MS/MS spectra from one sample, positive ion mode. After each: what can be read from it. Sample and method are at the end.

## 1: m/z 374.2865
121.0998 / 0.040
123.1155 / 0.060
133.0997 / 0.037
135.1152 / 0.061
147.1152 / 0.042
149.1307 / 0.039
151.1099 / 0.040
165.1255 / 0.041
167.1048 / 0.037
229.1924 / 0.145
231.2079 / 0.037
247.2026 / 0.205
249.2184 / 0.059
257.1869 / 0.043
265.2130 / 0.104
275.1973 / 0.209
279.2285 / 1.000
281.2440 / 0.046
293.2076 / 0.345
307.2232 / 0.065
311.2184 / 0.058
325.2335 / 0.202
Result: The ion is C20H40NO5+. Estimated probability 1.00. tR 597 s.

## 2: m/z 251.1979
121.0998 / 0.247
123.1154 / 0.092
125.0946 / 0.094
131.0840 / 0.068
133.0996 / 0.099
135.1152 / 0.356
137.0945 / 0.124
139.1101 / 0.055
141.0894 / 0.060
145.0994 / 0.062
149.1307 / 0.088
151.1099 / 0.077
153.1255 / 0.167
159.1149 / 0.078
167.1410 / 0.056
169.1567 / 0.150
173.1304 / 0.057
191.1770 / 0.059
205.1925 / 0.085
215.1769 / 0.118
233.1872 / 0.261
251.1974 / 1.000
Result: Peaks explained: 233.1872 C16H25O+, 135.1152 C10H15+, 121.0998 C9H13+. The ion is C16H27O2+. Estimated probability 0.99. tR 599 s.

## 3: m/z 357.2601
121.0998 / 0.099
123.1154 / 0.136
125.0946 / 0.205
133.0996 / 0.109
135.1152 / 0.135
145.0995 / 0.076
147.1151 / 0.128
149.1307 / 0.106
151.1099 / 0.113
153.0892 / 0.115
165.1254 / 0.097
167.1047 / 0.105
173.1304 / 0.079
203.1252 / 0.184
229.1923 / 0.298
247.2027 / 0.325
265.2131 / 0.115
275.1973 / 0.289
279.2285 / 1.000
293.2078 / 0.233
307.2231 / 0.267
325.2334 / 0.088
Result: Assigned ions: 307.2231 C19H31O3+, 293.2078 C18H29O3+, 279.2285 C18H31O2+, 275.1973 C18H27O2+, 247.2027 C17H27O+, 229.1923 C17H25+. Ion C20H37O5+, likely [M+H]+ of C20H36O5; structure open. Estimated probability 0.97. tR 598 s.

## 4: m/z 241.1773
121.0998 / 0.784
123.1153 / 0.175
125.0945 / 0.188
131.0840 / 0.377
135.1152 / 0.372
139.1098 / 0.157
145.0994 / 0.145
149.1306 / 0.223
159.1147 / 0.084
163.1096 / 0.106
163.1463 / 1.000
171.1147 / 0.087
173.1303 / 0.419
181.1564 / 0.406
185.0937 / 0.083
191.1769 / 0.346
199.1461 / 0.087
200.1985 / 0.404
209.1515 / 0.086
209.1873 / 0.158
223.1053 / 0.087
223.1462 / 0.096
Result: The ion is C14H25O3+. Estimated probability 0.98. tR 599 s.

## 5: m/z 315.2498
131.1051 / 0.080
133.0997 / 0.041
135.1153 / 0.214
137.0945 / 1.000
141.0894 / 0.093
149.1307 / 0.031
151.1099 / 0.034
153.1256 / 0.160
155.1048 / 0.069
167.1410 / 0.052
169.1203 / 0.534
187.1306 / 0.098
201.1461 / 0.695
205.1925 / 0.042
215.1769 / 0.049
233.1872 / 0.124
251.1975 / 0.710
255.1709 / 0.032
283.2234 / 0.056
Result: The ion is C18H35O4+. Estimated probability 0.99. tR 598 s.

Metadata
Acquired on: Orbitrap Fusion
Study design: Interlaboratory comparison of LC-MS profiling of marine dissolved organic matter and algal extracts. Samples include algal extract alone, a marine DOM matrix, and mixtures of algal extract with the matrix at different proportions.
Preparation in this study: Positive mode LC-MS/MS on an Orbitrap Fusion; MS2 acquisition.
Method: positive mode, MS2, Orbitrap Fusion
Project: DOM Interlab-LCMS 2021 - lab20
